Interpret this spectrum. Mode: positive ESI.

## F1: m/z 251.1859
strong (>30%): 117.0911 [C6H13O2+]
medium (5-30%): 175.1334 [C9H19O3+] 251.1847 [precursor]
weak (<5%): 95.0856 [C7H11+] 177.0546 204.9336
Call: Ion formula C12H27O5+; adduct and structure open. Likely class: Organooxygen compounds. May be an in-source fragment. Confidence 0.98. Retention time: 2.4 min.

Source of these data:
Species: Cucumis melo
Acquired on: Q Exactive
Treatment: Pseudomonas 3610
Material: root
Project: bacterized plants
